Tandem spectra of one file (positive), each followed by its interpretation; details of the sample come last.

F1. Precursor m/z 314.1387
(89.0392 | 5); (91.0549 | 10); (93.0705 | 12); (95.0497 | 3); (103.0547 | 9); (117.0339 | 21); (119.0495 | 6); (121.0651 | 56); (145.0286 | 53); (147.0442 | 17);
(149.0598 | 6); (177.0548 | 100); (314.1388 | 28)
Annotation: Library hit: feruloyltyramine; C18H19NO4; [M+H]+; c1cc(C=CC(=O)NCCc2ccc(O)cc2)cc(OC)c1O. Belongs to Benzenoids / Phenols. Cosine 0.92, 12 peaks. CE 27.5.
Annotated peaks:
- 89.0392 = C7H5+
- 91.0549 = C7H7+ benzyl/tropylium
- 93.0705 = C7H9+
- 95.0497 = C6H7O+ from *c1ccc(O)cc1
- 103.0547 = C8H7+
- 117.0339 = C8H5O+
- 121.0651 = C8H9O+ from *CCc1ccc(O)cc1
- 145.0286 = C9H5O2+
- 149.0598 = C9H9O2+ from *C=Cc1ccc(O)c(OC)c1
- 177.0548 = C10H9O3+ feruloyl acylium
- 314.1388 = precursor

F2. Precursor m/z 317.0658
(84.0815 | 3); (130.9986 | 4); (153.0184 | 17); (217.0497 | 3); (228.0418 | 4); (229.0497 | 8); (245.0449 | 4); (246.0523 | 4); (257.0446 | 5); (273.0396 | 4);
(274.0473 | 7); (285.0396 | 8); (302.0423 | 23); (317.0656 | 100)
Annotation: C16H12O7, seen as [M+H]+. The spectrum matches Isorhamnetin, COc1cc(-c2oc3cc(O)cc(O)c3c(=O)c2O)ccc1O (MSI level 2). Ambiguous: Tamarixetin (COc1ccc(-c2oc3cc(O)cc(O)c3c(=O)c2O)cc1O) fits too. Belongs to Flavonoids. CE 27.5.
Annotated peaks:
- 153.0184 = C7H5O4+
- 217.0497 = C12H9O4+
- 228.0418 = C13H8O4+•
- 229.0497 = C13H9O4+ loss of C3H4O3
- 245.0449 = C13H9O5+ loss of C3H4O2
- 246.0523 = C13H10O5+•
- 257.0446 = C14H9O5+ loss of C2H4O2
- 273.0396 = C14H9O6+ loss of C2H4O
- 274.0473 = C14H10O6+•
- 285.0396 = C15H9O6+ loss of CH4O
- 302.0423 = C15H10O7+•
- 317.0656 = precursor

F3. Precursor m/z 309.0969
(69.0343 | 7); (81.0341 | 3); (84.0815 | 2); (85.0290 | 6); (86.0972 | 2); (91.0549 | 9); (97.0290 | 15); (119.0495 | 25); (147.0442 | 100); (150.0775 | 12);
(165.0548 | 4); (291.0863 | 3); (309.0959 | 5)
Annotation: Ion formula C15H17O7+; adduct and structure open. Class: Cinnamic acids and derivatives. (p = 1.00). CE 27.5.
Annotated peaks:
- 69.0343 = C4H5O+
- 85.0290 = C4H5O2+
- 91.0549 = C7H7+
- 97.0290 = C5H5O2+
- 119.0495 = C8H7O+
- 147.0442 = C9H7O2+
- 165.0548 = C9H9O3+
- 309.0959 = precursor

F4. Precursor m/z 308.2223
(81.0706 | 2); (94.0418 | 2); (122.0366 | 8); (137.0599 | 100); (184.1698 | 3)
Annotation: [M+H]+, C18H29NO3, COc1cc(CNC(=O)CCCCCCC(C)C)ccc1O, Dihydrocapsaicin [level 2] Alternative with the same formula: n-vanillyldecanamide (CCCCCCCCCC(=O)NCc1ccc(O)c(OC)c1). Belongs to Benzenoids / Phenols. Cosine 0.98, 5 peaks. CE 27.5.
Annotated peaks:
- 81.0706 = C6H9+
- 137.0599 = C8H9O2+
- 184.1698 = C11H22NO+

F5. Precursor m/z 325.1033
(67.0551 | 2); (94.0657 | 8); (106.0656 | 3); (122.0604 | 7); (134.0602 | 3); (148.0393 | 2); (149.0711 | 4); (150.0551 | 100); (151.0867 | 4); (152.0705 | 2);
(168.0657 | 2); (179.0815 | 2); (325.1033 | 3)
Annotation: Ion formula C14H17N2O7+; adduct and structure open. (p = 0.99). CE 27.5.
Annotated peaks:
- 94.0657 = C6H8N+
- 122.0604 = C7H8NO+
- 149.0711 = C8H9N2O+
- 150.0551 = C8H8NO2+
- 325.1033 = precursor

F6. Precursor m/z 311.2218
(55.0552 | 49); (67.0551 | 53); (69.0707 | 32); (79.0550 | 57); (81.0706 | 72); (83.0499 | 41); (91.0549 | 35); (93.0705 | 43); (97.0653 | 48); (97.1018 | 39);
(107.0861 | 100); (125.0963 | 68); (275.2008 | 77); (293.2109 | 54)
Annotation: Ion formula C18H31O4+; adduct and structure open. Class: Fatty Acyls. (p = 1.00). CE 27.5.
Annotated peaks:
- 55.0552 = C4H7+
- 67.0551 = C5H7+
- 69.0707 = C5H9+
- 79.0550 = C6H7+
- 81.0706 = C6H9+
- 83.0499 = C5H7O+
- 91.0549 = C7H7+
- 93.0705 = C7H9+
- 97.0653 = C6H9O+
- 97.1018 = C7H13+
- 107.0861 = C8H11+
- 125.0963 = C8H13O+
- 275.2008 = C18H27O2+ loss of 2 H2O
- 293.2109 = C18H29O3+ loss of H2O

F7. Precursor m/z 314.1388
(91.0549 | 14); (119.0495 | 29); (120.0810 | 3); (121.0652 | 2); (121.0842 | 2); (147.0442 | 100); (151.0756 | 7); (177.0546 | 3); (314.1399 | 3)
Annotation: Ion formula C18H20NO4+; adduct and structure open. (p = 0.99). CE 27.5.
Annotated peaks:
- 91.0549 = C7H7+
- 119.0495 = C8H7O+
- 147.0442 = C9H7O2+
- 151.0756 = C9H11O2+
- 314.1399 = precursor

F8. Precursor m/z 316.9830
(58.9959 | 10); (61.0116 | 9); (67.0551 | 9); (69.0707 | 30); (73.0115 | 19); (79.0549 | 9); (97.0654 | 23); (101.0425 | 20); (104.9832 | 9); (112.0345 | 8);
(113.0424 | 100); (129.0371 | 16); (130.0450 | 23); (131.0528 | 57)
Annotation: No confident match or formula. CE 27.5.

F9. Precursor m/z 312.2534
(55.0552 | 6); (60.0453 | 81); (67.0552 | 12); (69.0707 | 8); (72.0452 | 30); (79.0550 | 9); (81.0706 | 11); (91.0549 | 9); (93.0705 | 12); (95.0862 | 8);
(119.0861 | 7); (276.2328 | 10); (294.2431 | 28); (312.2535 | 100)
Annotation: Ion formula C18H34NO3+; adduct and structure open. (p = 1.00). CE 27.5.
Annotated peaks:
- 55.0552 = C4H7+
- 60.0453 = C2H6NO+
- 67.0552 = C5H7+
- 69.0707 = C5H9+
- 72.0452 = C3H6NO+
- 79.0550 = C6H7+
- 81.0706 = C6H9+
- 91.0549 = C7H7+
- 93.0705 = C7H9+
- 95.0862 = C7H11+
- 119.0861 = C9H11+
- 276.2328 = C18H30NO+ loss of 2 H2O
- 294.2431 = C18H32NO2+ loss of H2O
- 312.2535 = precursor

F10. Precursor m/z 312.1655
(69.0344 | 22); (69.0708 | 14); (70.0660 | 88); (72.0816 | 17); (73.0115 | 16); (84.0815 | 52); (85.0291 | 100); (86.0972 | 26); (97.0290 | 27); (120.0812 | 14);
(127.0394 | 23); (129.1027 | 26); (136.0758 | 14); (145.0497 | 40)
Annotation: Ion formula C12H26NO8+; adduct and structure open. (p = 0.99). CE 27.5.
Annotated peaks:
- 69.0344 = C4H5O+
- 69.0708 = C5H9+
- 85.0291 = C4H5O2+
- 97.0290 = C5H5O2+
- 127.0394 = C6H7O3+
- 145.0497 = C6H9O4+

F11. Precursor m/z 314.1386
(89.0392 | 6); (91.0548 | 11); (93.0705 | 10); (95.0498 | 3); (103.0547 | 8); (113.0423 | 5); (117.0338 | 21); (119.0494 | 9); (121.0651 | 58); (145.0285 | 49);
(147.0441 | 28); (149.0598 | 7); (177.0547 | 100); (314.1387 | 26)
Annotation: C18H19NO4, seen as [M+H]+. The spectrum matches feruloyltyramine, COc1cc(C=CC(=O)NCCc2ccc(O)cc2)ccc1O (MSI level 2). Belongs to Benzenoids / Phenols. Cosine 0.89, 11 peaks. CE 27.5.
Annotated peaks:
- 89.0392 = C7H5+
- 91.0548 = C7H7+ benzyl/tropylium
- 93.0705 = C7H9+
- 95.0498 = C6H7O+ from *c1ccc(O)cc1
- 103.0547 = C8H7+
- 117.0338 = C8H5O+
- 121.0651 = C8H9O+ from *CCc1ccc(O)cc1
- 145.0285 = C9H5O2+
- 149.0598 = C9H9O2+ from *C=Cc1ccc(O)c(OC)c1
- 177.0547 = C10H9O3+ feruloyl acylium
- 314.1387 = precursor

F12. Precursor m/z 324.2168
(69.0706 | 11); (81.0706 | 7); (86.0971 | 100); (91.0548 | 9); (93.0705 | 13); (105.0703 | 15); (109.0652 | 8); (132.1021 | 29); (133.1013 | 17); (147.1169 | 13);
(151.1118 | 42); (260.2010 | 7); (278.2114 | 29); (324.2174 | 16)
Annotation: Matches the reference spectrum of JA-L-Ile. Formula C18H29NO4, ion [M+H]+, structure CCC=CCC1C(=O)CCC1CC(=O)NC(C(=O)O)C(C)CC. Regioisomers cannot be ruled out by MS2. (Carboxylic acids and derivatives). CE 27.5.
Annotated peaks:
- 69.0706 = C5H9+
- 81.0706 = C6H9+
- 86.0971 = C5H12N+
- 91.0548 = C7H7+
- 93.0705 = C7H9+
- 105.0703 = C8H9+
- 109.0652 = C7H9O+
- 132.1021 = C6H14NO2+
- 133.1013 = C10H13+
- 147.1169 = C11H15+
- 151.1118 = C10H15O+
- 260.2010 = C17H26NO+ loss of CH2O2 + H2O
- 278.2114 = C17H28NO2+ loss of CH2O2
- 324.2174 = precursor

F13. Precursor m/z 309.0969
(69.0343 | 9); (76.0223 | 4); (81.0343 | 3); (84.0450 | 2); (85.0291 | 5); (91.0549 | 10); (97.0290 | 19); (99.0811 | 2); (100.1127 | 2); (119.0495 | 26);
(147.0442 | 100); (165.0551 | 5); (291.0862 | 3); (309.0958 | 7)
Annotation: Ion formula C15H17O7+; adduct and structure open. Class: Cinnamic acids and derivatives. (p = 1.00). CE 27.5.
Annotated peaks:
- 69.0343 = C4H5O+
- 85.0291 = C4H5O2+
- 91.0549 = C7H7+
- 97.0290 = C5H5O2+
- 119.0495 = C8H7O+
- 147.0442 = C9H7O2+
- 165.0551 = C9H9O3+
- 309.0958 = precursor

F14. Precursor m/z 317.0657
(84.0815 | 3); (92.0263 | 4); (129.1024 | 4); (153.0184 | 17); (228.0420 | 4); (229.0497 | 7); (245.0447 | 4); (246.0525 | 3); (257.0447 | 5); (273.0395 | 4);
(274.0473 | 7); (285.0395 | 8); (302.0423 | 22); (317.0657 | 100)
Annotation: Isorhamnetin, C16H12O7, [M+H]+, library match (level 2). SMILES O(C)c1cc(-c2oc3cc(O)cc(O)c3c(=O)c2O)ccc1O Could also be Tamarixetin (COc1ccc(-c2oc3cc(O)cc(O)c3c(=O)c2O)cc1O). Class: Phenylpropanoids and polyketides > Flavonoids. CE 27.5.
Annotated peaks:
- 92.0263 = C6H4O+•
- 153.0184 = C7H5O4+
- 228.0420 = C13H8O4+•
- 229.0497 = C13H9O4+ loss of C3H4O3
- 245.0447 = C13H9O5+ loss of C3H4O2
- 246.0525 = C13H10O5+•
- 257.0447 = C14H9O5+ loss of C2H4O2
- 273.0395 = C14H9O6+ loss of C2H4O
- 274.0473 = C14H10O6+•
- 285.0395 = C15H9O6+ loss of CH4O
- 302.0423 = C15H10O7+•
- 317.0657 = precursor

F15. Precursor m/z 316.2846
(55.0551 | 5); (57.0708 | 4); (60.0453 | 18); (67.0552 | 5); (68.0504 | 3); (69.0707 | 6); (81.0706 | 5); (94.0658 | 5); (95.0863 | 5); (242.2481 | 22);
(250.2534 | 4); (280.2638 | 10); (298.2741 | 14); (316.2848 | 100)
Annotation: Ion C18H38NO3+, likely [M+H]+ of C18H37NO3; structure open. (p = 0.91). CE 27.5.
Annotated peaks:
- 55.0551 = C4H7+
- 57.0708 = C4H9+
- 60.0453 = C2H6NO+
- 67.0552 = C5H7+
- 68.0504 = C4H6N+
- 69.0707 = C5H9+
- 81.0706 = C6H9+
- 94.0658 = C6H8N+
- 95.0863 = C7H11+
- 242.2481 = C15H32NO+ loss of C3H6O2
- 250.2534 = C17H32N+ loss of CH6O3
- 280.2638 = C18H34NO+ loss of 2 H2O
- 298.2741 = C18H36NO2+ loss of H2O
- 316.2848 = precursor
Structure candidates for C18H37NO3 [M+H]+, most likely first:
- 2-(hydroxymethyl)-5-tridecylpyrrolidine-3,4-diol, CCCCCCCCCCCCCC1NC(CO)C(O)C1O: 0.08
- 2-tridecylpiperidine-3,4,5-triol, CCCCCCCCCCCCCC1NCC(O)C(O)C1O: 0.05
- other: 0.87

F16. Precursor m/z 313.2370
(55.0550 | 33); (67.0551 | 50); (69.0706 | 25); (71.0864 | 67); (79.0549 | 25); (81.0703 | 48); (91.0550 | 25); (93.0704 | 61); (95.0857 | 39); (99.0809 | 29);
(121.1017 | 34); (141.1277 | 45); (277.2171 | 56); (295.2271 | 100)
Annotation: Ion formula C18H33O4+; adduct and structure open. (p = 1.00). CE 27.5.
Annotated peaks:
- 55.0550 = C4H7+
- 67.0551 = C5H7+
- 69.0706 = C5H9+
- 71.0864 = C5H11+
- 79.0549 = C6H7+
- 81.0703 = C6H9+
- 91.0550 = C7H7+
- 93.0704 = C7H9+
- 95.0857 = C7H11+
- 99.0809 = C6H11O+
- 121.1017 = C9H13+
- 141.1277 = C9H17O+
- 277.2171 = C18H29O2+ loss of 2 H2O
- 295.2271 = C18H31O3+ loss of H2O
Structure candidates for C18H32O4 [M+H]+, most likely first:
- CCCCCC(=O)CCCC(=O)CCCCCCCC(=O)O (in silico): 0.08
- other: 0.92

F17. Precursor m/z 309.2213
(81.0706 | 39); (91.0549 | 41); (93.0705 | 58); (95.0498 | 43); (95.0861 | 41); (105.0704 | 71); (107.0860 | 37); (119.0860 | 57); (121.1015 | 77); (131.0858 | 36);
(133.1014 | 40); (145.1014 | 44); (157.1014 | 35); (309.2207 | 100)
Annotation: Ion formula C22H29O+; adduct and structure open. (p = 0.97). CE 27.5.
Annotated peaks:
- 81.0706 = C6H9+
- 91.0549 = C7H7+
- 93.0705 = C7H9+
- 95.0498 = C6H7O+
- 95.0861 = C7H11+
- 105.0704 = C8H9+
- 107.0860 = C8H11+
- 119.0860 = C9H11+
- 121.1015 = C9H13+
- 131.0858 = C10H11+
- 133.1014 = C10H13+
- 145.1014 = C11H13+
- 157.1014 = C12H13+
- 309.2207 = precursor
Structure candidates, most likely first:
- CC(C=CC=C(C)C=CC1C(C)=CC(O)CC1(C)C)=CC=CC=O as [M+H-H2O]+: 0.19
- CC(C=CC=C(C)C=CC=CC1=C(C)C=CCC1(C)C)=CC=O as [M+H]+: 0.11
- 2,6,11,15-tetramethyloctadeca-2,4,6,8,10,12,14,16-octaenal, CC=CC(C)=CC=CC(C)=CC=CC=C(C)C=CC=C(C)C=O as [M+H]+: 0.04
- other: 0.66

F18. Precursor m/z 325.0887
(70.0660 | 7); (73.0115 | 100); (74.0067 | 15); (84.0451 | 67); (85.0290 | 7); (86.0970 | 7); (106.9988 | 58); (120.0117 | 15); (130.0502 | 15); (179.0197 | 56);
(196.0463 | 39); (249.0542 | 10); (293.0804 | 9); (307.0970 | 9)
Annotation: Ion C11H21N2O5S2+, likely [M+H]+ of C11H20N2O5S2; structure open. Class: Carboxylic acids and derivatives. (p = 0.96). CE 27.5.
Annotated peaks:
- 70.0660 = C4H8N+
- 73.0115 = C3H5S+
- 74.0067 = C2H4NS+
- 84.0451 = C4H6NO+
- 85.0290 = C4H5O2+
- 86.0970 = C5H12N+
- 106.9988 = C3H7S2+
- 120.0117 = C3H6NO2S+
- 130.0502 = C5H8NO3+
- 179.0197 = C6H11O2S2+
- 196.0463 = C6H14NO2S2+
- 249.0542 = C8H13N2O5S+ loss of C3H8S
Structure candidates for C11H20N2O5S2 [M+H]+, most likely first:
- CCCSSCC(NC(=O)CCC(N)C(=O)O)C(=O)O (in silico): 0.21
- other: 0.79

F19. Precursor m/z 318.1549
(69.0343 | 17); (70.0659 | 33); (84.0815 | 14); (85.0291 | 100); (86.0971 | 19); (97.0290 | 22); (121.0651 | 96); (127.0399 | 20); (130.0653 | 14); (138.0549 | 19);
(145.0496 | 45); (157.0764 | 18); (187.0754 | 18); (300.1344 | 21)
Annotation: Ion formula C14H24NO7+; adduct and structure open. (p = 1.00). CE 27.5.
Annotated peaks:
- 69.0343 = C4H5O+
- 85.0291 = C4H5O2+
- 97.0290 = C5H5O2+
- 121.0651 = C8H9O+
- 127.0399 = C6H7O3+
- 145.0496 = C6H9O4+
- 187.0754 = C12H11O2+

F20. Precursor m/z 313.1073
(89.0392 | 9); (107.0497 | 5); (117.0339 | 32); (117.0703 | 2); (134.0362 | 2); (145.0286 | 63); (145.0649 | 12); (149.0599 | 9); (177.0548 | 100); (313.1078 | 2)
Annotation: Ion C18H17O5+, likely [M+H]+ of C18H16O5; structure open. (p = 0.85). CE 27.5.
Annotated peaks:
- 89.0392 = C7H5+
- 107.0497 = C7H7O+
- 117.0339 = C8H5O+
- 145.0286 = C9H5O2+
- 145.0649 = C10H9O+
- 149.0599 = C9H9O2+
- 177.0548 = C10H9O3+
- 313.1078 = precursor
Structure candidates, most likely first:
- phenacyl 3-(4-hydroxy-3-methoxyphenyl)prop-2-enoate, COc1cc(C=CC(=O)OCC(=O)c2ccccc2)ccc1O as [M+H]+: 0.17
- 2-Feruloyl-1-(4-Hydroxyphenyl)-1,2-ethanediol, COc1cc(C=CC(=O)OCC(O)c2ccc(O)cc2)ccc1O as [M+H-H2O]+: 0.09
- other: 0.74

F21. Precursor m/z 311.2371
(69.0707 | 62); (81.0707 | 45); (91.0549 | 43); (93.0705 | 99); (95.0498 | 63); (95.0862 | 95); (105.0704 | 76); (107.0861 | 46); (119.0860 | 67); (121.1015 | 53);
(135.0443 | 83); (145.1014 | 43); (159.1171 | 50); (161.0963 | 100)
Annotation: Ion formula C22H31O+; adduct and structure open. (p = 0.99). CE 27.5.
Annotated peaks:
- 69.0707 = C5H9+
- 81.0707 = C6H9+
- 91.0549 = C7H7+
- 93.0705 = C7H9+
- 95.0498 = C6H7O+
- 95.0862 = C7H11+
- 105.0704 = C8H9+
- 107.0861 = C8H11+
- 119.0860 = C9H11+
- 121.1015 = C9H13+
- 145.1014 = C11H13+
- 159.1171 = C12H15+
- 161.0963 = C11H13O+
Structure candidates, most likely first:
- Desogestrel, C#CC1(O)CCC2C3CCC4=CCCCC4C3C(=C)CC21CC as [M+H]+: 0.07
- CC(C=CC=C(C)C1=CC2=C(C)CCCC2(C)CCC1)=CC=O as [M+H]+: 0.07
- CC(C=CC=C(C)C1=CC2=C(CCC1)CCCC2(C)C)=CC=O as [M+H]+: 0.06
- CC12Cc3cocc3CC1CCC1C2CCC2(C)C1CCC2(C)O as [M+H-H2O]+: 0.04
- other: 0.76

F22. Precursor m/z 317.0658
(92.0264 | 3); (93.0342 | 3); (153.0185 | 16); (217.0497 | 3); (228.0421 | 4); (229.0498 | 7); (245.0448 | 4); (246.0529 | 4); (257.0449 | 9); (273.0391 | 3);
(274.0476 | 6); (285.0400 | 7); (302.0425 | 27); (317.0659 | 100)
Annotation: Ion formula C16H13O7+; adduct and structure open. Class: Flavonoids. (p = 1.00). CE 27.5.
Annotated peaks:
- 92.0264 = C6H4O+•
- 93.0342 = C6H5O+
- 153.0185 = C7H5O4+
- 217.0497 = C12H9O4+
- 228.0421 = C13H8O4+•
- 229.0498 = C13H9O4+ loss of C3H4O3
- 245.0448 = C13H9O5+ loss of C3H4O2
- 246.0529 = C13H10O5+•
- 257.0449 = C14H9O5+ loss of C2H4O2
- 273.0391 = C14H9O6+ loss of C2H4O
- 274.0476 = C14H10O6+•
- 285.0400 = C15H9O6+ loss of CH4O
- 302.0425 = C15H10O7+•
- 317.0659 = precursor

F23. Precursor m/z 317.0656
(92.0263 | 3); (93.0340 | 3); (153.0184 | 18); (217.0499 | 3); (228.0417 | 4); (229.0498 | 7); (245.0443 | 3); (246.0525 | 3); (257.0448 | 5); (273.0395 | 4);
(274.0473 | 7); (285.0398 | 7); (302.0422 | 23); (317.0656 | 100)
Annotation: Ion formula C16H13O7+; adduct and structure open. Class: Flavonoids. (p = 1.00). CE 27.5.
Annotated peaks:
- 92.0263 = C6H4O+•
- 93.0340 = C6H5O+
- 153.0184 = C7H5O4+
- 217.0499 = C12H9O4+
- 228.0417 = C13H8O4+•
- 229.0498 = C13H9O4+ loss of C3H4O3
- 245.0443 = C13H9O5+ loss of C3H4O2
- 246.0525 = C13H10O5+•
- 257.0448 = C14H9O5+ loss of C2H4O2
- 273.0395 = C14H9O6+ loss of C2H4O
- 274.0473 = C14H10O6+•
- 285.0398 = C15H9O6+ loss of CH4O
- 302.0422 = C15H10O7+•
- 317.0656 = precursor

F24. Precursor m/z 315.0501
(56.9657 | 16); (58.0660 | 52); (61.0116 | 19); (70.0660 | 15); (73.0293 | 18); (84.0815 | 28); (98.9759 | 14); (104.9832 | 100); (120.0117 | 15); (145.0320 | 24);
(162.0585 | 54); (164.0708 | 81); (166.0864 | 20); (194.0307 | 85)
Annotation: Ion C9H19N2O4S3+, likely [M+H]+ of C9H18N2O4S3; structure open. Class: Carboxylic acids and derivatives. (p = 0.93). CE 27.5.
Annotated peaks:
- 58.0660 = C3H8N+
- 61.0116 = C2H5S+
- 70.0660 = C4H8N+
- 73.0293 = C3H5O2+
- 84.0815 = C5H10N+
- 104.9832 = C3H5S2+
- 120.0117 = C3H6NO2S+
- 145.0320 = C6H9O2S+
- 162.0585 = C6H12NO2S+
- 164.0708 = C9H10NO2+
- 166.0864 = C9H12NO2+
- 194.0307 = C6H12NO2S2+

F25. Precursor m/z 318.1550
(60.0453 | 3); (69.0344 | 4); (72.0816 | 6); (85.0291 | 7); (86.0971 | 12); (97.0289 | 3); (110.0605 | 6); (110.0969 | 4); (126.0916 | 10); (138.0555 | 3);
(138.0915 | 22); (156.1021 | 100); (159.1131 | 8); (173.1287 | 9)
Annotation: Ion C14H24NO7+, likely [M+H]+ of C14H23NO7; structure open. (p = 0.95). CE 27.5.
Annotated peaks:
- 72.0816 = C4H10N+
- 85.0291 = C4H5O2+
- 86.0971 = C5H12N+
- 110.0605 = C6H8NO+
- 110.0969 = C7H12N+
- 126.0916 = C7H12NO+
- 138.0915 = C8H12NO+
- 156.1021 = C8H14NO2+

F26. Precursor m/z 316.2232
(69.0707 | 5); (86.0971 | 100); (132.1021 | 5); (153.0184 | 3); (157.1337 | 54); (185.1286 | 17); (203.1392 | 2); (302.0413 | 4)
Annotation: Ion C15H30N3O4+, likely [M+H]+ of C15H29N3O4; structure open. (p = 0.98). CE 27.5.
Annotated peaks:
- 69.0707 = C5H9+
- 86.0971 = C5H12N+
- 132.1021 = C6H14NO2+
- 157.1337 = C8H17N2O+
- 185.1286 = C9H17N2O2+
Structure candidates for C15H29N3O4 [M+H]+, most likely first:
- Ala-Ile-Ile, CCC(C)C(NC(=O)C(NC(=O)C(C)N)C(C)CC)C(=O)O: 0.08
- Ala-Ile-Leu, CCC(C)C(NC(=O)C(C)N)C(=O)NC(CC(C)C)C(=O)O: 0.06
- Ala-Leu-Ile, CCC(C)C(NC(=O)C(CC(C)C)NC(=O)C(C)N)C(=O)O: 0.05
- Ala-Leu-Leu, CC(C)CC(NC(=O)C(CC(C)C)NC(=O)C(C)N)C(=O)O: 0.03
- other: 0.78

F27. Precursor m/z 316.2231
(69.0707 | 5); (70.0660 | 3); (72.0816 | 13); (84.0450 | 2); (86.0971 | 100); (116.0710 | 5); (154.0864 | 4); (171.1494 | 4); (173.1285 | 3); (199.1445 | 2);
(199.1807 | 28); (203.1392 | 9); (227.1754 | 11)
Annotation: Ion C15H30N3O4+, likely [M+H]+ of C15H29N3O4; structure open. (p = 0.97). CE 27.5.
Annotated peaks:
- 69.0707 = C5H9+
- 72.0816 = C4H10N+
- 86.0971 = C5H12N+
- 116.0710 = C5H10NO2+
- 154.0864 = C8H12NO2+
- 171.1494 = C9H19N2O+
- 199.1807 = C11H23N2O+
- 203.1392 = C9H19N2O3+
- 227.1754 = C12H23N2O2+ loss of C3H7NO2

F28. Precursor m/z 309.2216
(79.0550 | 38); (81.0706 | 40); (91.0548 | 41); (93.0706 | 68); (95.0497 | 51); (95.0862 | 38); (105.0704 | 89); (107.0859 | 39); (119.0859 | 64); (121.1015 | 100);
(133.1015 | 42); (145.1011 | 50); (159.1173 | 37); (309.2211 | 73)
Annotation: Ion formula C22H29O+; adduct and structure open. (p = 0.97). CE 27.5.
Annotated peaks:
- 79.0550 = C6H7+
- 81.0706 = C6H9+
- 91.0548 = C7H7+
- 93.0706 = C7H9+
- 95.0497 = C6H7O+
- 95.0862 = C7H11+
- 105.0704 = C8H9+
- 107.0859 = C8H11+
- 119.0859 = C9H11+
- 121.1015 = C9H13+
- 133.1015 = C10H13+
- 145.1011 = C11H13+
- 159.1173 = C12H15+
- 309.2211 = precursor
Structure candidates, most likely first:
- CC(C=CC=C(C)C=CC1C(C)=CC(O)CC1(C)C)=CC=CC=O as [M+H-H2O]+: 0.19
- CC(C=CC=C(C)C=CC=CC1=C(C)C=CCC1(C)C)=CC=O as [M+H]+: 0.11
- 2,6,11,15-tetramethyloctadeca-2,4,6,8,10,12,14,16-octaenal, CC=CC(C)=CC=CC(C)=CC=CC=C(C)C=CC=C(C)C=O as [M+H]+: 0.04
- other: 0.66

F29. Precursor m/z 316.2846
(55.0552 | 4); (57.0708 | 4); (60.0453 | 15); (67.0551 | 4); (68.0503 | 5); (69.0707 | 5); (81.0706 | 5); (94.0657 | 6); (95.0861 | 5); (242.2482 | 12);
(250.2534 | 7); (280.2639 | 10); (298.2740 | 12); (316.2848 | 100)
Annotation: Ion C18H38NO3+, likely [M+H]+ of C18H37NO3; structure open. (p = 0.95). CE 27.5.
Annotated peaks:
- 55.0552 = C4H7+
- 57.0708 = C4H9+
- 60.0453 = C2H6NO+
- 67.0551 = C5H7+
- 68.0503 = C4H6N+
- 69.0707 = C5H9+
- 81.0706 = C6H9+
- 94.0657 = C6H8N+
- 95.0861 = C7H11+
- 242.2482 = C15H32NO+ loss of C3H6O2
- 250.2534 = C17H32N+ loss of CH6O3
- 280.2639 = C18H34NO+ loss of 2 H2O
- 298.2740 = C18H36NO2+ loss of H2O
- 316.2848 = precursor
Structure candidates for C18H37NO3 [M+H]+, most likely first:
- 2-(hydroxymethyl)-5-tridecylpyrrolidine-3,4-diol, CCCCCCCCCCCCCC1NC(CO)C(O)C1O: 0.21
- 2-tridecylpiperidine-3,4,5-triol, CCCCCCCCCCCCCC1NCC(O)C(O)C1O: 0.11
- other: 0.68

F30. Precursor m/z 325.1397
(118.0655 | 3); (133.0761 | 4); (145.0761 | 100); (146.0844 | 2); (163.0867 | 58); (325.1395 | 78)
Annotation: Ion C15H21N2O6+, likely [M+H]+ of C15H20N2O6; structure open. Class: Organooxygen compounds. (p = 0.99). CE 27.5.
Annotated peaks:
- 133.0761 = C8H9N2+
- 145.0761 = C9H9N2+
- 163.0867 = C9H11N2O+
- 325.1395 = precursor
Structure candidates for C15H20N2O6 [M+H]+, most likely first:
- Cc1ccc2nc(COC3OC(CO)C(O)C(O)C3O)[nH]c2c1 (in silico): 0.14
- other: 0.86

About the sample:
Source given for the study: Allium macrostemon
Acquired on: Q Exactive
Study: Reference metabolome of Allium macrostemon, several tissues, redundant spectra removed
